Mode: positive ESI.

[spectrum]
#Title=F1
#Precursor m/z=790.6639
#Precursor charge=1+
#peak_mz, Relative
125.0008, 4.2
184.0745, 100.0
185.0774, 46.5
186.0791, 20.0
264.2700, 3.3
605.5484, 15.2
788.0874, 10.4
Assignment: ether phosphatidylcholine; PC O-37:0; C45H92NO7P; [M+H]+. Only the total of carbons and double bonds is known. Eluted at 450 s.
Annotated peaks: 184.0745 = C5H15NO4P+ | 125.0008 = C2H6O4P+

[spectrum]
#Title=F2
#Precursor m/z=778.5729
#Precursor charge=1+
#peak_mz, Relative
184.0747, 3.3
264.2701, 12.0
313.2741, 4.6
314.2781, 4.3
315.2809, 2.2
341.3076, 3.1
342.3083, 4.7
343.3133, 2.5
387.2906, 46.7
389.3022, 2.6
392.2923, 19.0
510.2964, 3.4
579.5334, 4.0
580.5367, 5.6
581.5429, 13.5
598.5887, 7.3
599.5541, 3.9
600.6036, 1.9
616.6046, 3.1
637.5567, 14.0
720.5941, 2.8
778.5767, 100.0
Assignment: Ion formula C45H81NO7P+; adduct and structure open. Eluted at 461 s.
Annotated peaks: 778.5767 = precursor | 637.5567 = C43H73O3+ | 616.6046 = C41H78NO2+ | 579.5334 = C37H71O4+ | 510.2964 = C27H45NO6P+ | 392.2923 = C20H43NO4P+ | 387.2906 = C25H39O3+ | 313.2741 = C19H37O3+ | 264.2701 = C18H34N+ | 184.0747 = C5H15NO4P+

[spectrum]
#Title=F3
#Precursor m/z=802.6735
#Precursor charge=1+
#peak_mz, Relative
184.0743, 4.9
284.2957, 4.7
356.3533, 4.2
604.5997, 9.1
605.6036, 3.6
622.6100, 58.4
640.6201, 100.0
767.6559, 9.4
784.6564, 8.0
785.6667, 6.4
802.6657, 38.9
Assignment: Ion formula C46H92NO9+; adduct and structure open. Eluted at 475 s.
Annotated peaks: 640.6201 = C44H80O2+• | 604.5997 = C40H78NO2+ | 356.3533 = C22H46NO2+ | 284.2957 = C18H38NO+

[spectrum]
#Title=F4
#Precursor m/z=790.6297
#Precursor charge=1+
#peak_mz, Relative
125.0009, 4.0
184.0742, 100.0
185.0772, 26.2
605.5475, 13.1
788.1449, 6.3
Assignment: PC 36:0, C44H88NO8P, [M+H]+; phosphatidylcholine by its class-specific fragments. Sum composition; the individual chains are not resolved. Eluted at 489 s.
Annotated peaks: 605.5475 = C39H73O4+ | 184.0742 = C5H15NO4P+ | 125.0009 = C2H6O4P+

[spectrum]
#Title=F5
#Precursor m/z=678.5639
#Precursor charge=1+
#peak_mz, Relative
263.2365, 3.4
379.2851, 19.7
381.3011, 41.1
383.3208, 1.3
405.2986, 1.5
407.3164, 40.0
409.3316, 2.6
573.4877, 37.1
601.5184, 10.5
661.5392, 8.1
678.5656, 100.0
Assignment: Ion formula probably C41H76NO6+. Eluted at 493 s.
Annotated peaks: 678.5656 = precursor | 661.5392 = C41H73O6+ | 601.5184 = C39H69O4+ | 573.4877 = C37H65O4+ | 409.3316 = C25H45O4+ | 407.3164 = C25H43O4+ | 381.3011 = C23H41O4+ | 379.2851 = C23H39O4+ | 263.2365 = C18H31O+

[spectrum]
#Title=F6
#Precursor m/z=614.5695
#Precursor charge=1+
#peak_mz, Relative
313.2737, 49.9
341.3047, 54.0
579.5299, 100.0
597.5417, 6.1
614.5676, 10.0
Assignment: Lipid DG 16:0_18:0 (C37H72O5, [M+NH4]+), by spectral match. Eluted at 506 s.
Annotated peaks: 614.5676 = precursor | 341.3047 = C21H41O3+ | 313.2737 = C19H37O3+

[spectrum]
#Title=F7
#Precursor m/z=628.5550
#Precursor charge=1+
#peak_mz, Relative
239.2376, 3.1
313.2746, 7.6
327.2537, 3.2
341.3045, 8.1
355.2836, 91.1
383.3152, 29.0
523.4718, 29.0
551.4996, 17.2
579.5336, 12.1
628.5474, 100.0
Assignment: Ion C37H74NO6+, likely [M+NH4]+ of C37H70O6; structure open. Eluted at 506 s.
Annotated peaks: 628.5474 = precursor | 523.4718 = C33H63O4+ | 383.3152 = C23H43O4+ | 355.2836 = C21H39O4+ | 341.3045 = C21H41O3+ | 313.2746 = C19H37O3+

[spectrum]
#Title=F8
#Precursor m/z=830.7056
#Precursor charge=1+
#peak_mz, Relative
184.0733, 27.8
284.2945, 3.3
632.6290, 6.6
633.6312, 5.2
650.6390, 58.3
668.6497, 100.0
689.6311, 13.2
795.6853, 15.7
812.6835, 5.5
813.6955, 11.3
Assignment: Ion formula C48H96NO9+; adduct and structure open. Eluted at 510 s.
Annotated peaks: 689.6311 = C41H85O7+ | 668.6497 = C46H84O2+• | 650.6390 = C46H82O+• | 633.6312 = C46H81+ | 184.0733 = C9H12O4+•

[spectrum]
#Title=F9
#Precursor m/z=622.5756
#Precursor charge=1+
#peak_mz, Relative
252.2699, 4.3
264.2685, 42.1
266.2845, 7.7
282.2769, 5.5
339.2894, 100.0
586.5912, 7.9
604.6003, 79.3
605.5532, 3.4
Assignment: Ion formula C39H76NO4+; adduct and structure open. Eluted at 513 s.
Annotated peaks: 339.2894 = C21H39O3+ | 266.2845 = C18H36N+ | 264.2685 = C18H34N+ | 252.2699 = C17H34N+

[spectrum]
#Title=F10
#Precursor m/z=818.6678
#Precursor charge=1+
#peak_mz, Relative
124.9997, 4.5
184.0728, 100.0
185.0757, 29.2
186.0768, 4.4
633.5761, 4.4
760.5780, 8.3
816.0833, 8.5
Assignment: Ion C46H93NO8P+, likely [M+H]+ of C46H92NO8P; structure open. Eluted at 519 s.
Annotated peaks: 184.0728 = C5H15NO4P+ | 124.9997 = C2H6O4P+

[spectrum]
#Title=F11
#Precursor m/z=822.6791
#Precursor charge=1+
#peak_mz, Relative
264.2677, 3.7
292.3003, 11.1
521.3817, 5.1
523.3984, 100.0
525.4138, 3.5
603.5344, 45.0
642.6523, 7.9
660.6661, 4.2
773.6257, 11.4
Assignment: Ion C49H92NO8+, likely [M+NH4]+ of C49H88O8; structure open. Eluted at 527 s.
Annotated peaks: 773.6257 = C48H85O7+ | 660.6661 = C44H86NO2+ | 642.6523 = C44H84NO+ | 603.5344 = C39H71O4+ | 523.3984 = C31H55O6+ | 521.3817 = C31H53O6+ | 292.3003 = C20H38N+
Candidates for C49H88O8 [M+NH4]+, with the chance of each: CCCCCCCCC=CCCCCCCCC(=O)OCC(COC(=O)CCCCCCCC=CCCCCCCCC)OC(=O)CCCCCCCC(=O)OC (in silico) 0.07 | CCCCCCCCC=CCCCCCCCC(=O)OCC(COC(=O)CCCCCCCC(=O)OC)OC(=O)CCCCCCCC=CCCCCCCCC (in silico) 0.06 | none of these 0.87

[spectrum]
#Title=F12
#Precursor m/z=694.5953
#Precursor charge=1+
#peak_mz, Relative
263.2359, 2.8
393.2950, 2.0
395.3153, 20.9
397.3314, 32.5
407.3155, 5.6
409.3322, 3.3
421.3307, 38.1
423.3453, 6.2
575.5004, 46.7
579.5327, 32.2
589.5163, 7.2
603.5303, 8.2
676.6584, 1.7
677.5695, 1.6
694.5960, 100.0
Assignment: Ion C42H80NO6+, likely [M+NH4]+ of C42H76O6; structure open. Eluted at 529 s.
Annotated peaks: 694.5960 = precursor | 589.5163 = C38H69O4+ | 579.5327 = C37H71O4+ | 575.5004 = C37H67O4+ | 423.3453 = C26H47O4+ | 421.3307 = C26H45O4+ | 409.3322 = C25H45O4+ | 407.3155 = C25H43O4+ | 397.3314 = C24H45O4+ | 395.3153 = C24H43O4+ | 263.2359 = C18H31O+

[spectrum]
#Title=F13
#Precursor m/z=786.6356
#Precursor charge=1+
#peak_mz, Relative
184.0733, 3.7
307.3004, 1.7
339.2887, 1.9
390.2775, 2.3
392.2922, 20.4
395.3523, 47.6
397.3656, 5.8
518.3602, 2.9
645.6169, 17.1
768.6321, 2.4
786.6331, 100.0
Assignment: Ion formula C45H89NO7P+; adduct and structure open. Eluted at 529 s.
Annotated peaks: 786.6331 = precursor | 768.6321 = C45H87NO6P+ | 645.6169 = C43H81O3+ | 518.3602 = C27H53NO6P+ | 397.3656 = C25H49O3+ | 395.3523 = C25H47O3+ | 392.2922 = C20H43NO4P+ | 184.0733 = C5H15NO4P+

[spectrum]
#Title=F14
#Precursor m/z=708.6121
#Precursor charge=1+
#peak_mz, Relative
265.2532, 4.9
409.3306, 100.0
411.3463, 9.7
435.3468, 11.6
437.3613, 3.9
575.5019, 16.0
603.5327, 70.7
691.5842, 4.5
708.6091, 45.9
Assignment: Ion C43H82NO6+, likely [M+NH4]+ of C43H78O6; structure open. Eluted at 538 s.
Annotated peaks: 708.6091 = precursor | 691.5842 = C43H79O6+ | 603.5327 = C39H71O4+ | 575.5019 = C37H67O4+ | 435.3468 = C27H47O4+ | 411.3463 = C25H47O4+ | 409.3306 = C25H45O4+ | 265.2532 = C18H33O+

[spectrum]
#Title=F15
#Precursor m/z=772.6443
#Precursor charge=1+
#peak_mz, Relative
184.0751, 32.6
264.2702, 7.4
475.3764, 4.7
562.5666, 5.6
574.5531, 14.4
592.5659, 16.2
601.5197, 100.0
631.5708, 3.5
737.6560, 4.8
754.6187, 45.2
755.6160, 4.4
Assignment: The ion is best explained as C48H86NO6+. Eluted at 549 s.
Annotated peaks: 755.6160 = C48H83O6+ | 601.5197 = C39H69O4+ | 592.5659 = C38H74NO3+ | 574.5531 = C38H72NO2+ | 475.3764 = C30H51O4+ | 264.2702 = C18H34N+ | 184.0751 = C12H10NO+

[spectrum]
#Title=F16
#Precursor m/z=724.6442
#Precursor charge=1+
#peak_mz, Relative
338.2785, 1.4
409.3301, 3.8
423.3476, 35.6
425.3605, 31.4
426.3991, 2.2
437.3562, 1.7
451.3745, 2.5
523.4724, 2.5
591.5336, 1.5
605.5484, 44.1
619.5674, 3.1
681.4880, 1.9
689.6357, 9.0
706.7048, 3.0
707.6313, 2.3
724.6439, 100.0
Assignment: Ion formula C44H86NO6+; adduct and structure open. Eluted at 570 s.
Annotated peaks: 724.6439 = precursor | 689.6357 = C44H83NO4+• | 619.5674 = C40H75O4+ | 605.5484 = C39H73O4+ | 523.4724 = C33H63O4+ | 425.3605 = C26H49O4+ | 423.3476 = C26H47O4+ | 409.3301 = C25H45O4+

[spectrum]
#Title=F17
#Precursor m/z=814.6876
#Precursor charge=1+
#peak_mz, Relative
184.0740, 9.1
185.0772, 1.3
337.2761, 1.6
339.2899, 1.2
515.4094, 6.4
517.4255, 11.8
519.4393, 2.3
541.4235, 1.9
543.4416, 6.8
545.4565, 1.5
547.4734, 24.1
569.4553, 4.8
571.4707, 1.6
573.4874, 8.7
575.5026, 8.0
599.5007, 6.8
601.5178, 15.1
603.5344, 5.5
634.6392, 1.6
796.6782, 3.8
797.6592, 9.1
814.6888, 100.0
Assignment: Level 3: TG 48:5 | C51H88O6 | [M+NH4]+. Only the total of carbons and double bonds is known. Eluted at 578 s.
Annotated peaks: 814.6888 = precursor | 796.6782 = C51H90NO5+ | 603.5344 = C39H71O4+ | 601.5178 = C39H69O4+ | 599.5007 = C39H67O4+ | 575.5026 = C37H67O4+ | 573.4874 = C37H65O4+ | 571.4707 = C37H63O4+ | 569.4553 = C37H61O4+ | 547.4734 = C35H63O4+ | 545.4565 = C35H61O4+ | 543.4416 = C35H59O4+ | 541.4235 = C35H57O4+ | 519.4393 = C33H59O4+ | 517.4255 = C33H57O4+ | 515.4094 = C33H55O4+ | 339.2899 = C21H39O3+ | 337.2761 = C21H37O3+

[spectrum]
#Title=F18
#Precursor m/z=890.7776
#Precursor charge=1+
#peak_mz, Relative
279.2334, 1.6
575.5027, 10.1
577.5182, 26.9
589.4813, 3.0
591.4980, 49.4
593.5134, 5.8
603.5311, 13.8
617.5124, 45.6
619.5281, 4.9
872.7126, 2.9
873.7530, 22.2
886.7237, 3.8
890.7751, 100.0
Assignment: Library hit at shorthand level: TG 52:3;O | C55H100O7 | [M+NH4]+. Sum composition; the individual chains are not resolved. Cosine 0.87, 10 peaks. Eluted at 578 s.
Annotated peaks: 890.7751 = precursor | 617.5124 = C39H69O5+ | 593.5134 = C37H69O5+ | 591.4980 = C37H67O5+ | 589.4813 = C37H65O5+ | 577.5182 = C37H69O4+ | 279.2334 = C18H31O2+

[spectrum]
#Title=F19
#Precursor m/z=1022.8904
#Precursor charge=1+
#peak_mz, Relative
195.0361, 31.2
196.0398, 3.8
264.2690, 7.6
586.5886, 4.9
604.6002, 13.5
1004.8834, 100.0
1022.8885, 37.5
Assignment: Ion C62H120NO9+, likely [M+H]+ of C62H119NO9; structure open. Eluted at 596 s.
Annotated peaks: 1022.8885 = precursor | 1004.8834 = C62H118NO8+ | 604.6002 = C40H78NO2+ | 264.2690 = C18H34N+
Candidates for C62H119NO9 [M+H]+, with the chance of each: CCCCCCCCCCCCCC=CC(O)C(COC1OC(CO)C(O)C(O)C1OC(=O)CCCCCCCCCCCCCCC)NC(=O)CCCCCCCCCCCCCCCCCCCCC (in silico) 0.20 | CCCCCCCCCCCCCC=CC(O)C(COC1OC(COC(=O)CCCCCCCCCCCCCCC)C(O)C(O)C1O)NC(=O)CCCCCCCCCCCCCCCCCCCCC (in silico) 0.04 | none of these 0.76

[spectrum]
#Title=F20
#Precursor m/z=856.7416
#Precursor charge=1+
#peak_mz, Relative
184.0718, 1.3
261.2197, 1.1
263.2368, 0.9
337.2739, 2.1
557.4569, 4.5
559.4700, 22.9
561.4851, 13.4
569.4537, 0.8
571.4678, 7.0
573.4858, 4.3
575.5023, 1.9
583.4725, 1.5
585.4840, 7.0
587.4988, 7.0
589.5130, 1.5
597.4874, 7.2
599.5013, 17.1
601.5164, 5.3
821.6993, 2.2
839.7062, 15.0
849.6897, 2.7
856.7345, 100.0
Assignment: Ion formula C54H98NO6+; adduct and structure open. Eluted at 599 s.
Annotated peaks: 856.7345 = precursor | 821.6993 = C54H93O5+ | 601.5164 = C39H69O4+ | 599.5013 = C39H67O4+ | 597.4874 = C39H65O4+ | 583.4725 = C38H63O4+ | 575.5023 = C37H67O4+ | 573.4858 = C37H65O4+ | 561.4851 = C36H65O4+ | 559.4700 = C36H63O4+ | 557.4569 = C36H61O4+ | 337.2739 = C21H37O3+

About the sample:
Source: Mus musculus
Study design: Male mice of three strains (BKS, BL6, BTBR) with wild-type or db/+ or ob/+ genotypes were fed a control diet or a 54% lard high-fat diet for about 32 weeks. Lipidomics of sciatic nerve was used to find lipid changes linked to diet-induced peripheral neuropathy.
Sample: strain: BKS (C57BLKS/J); material: sciatic nerve; time: 36 weeks of age; method: QTOF positive mode; genotype: wild type; treatment: high-fat diet (54% kcal lard)
Data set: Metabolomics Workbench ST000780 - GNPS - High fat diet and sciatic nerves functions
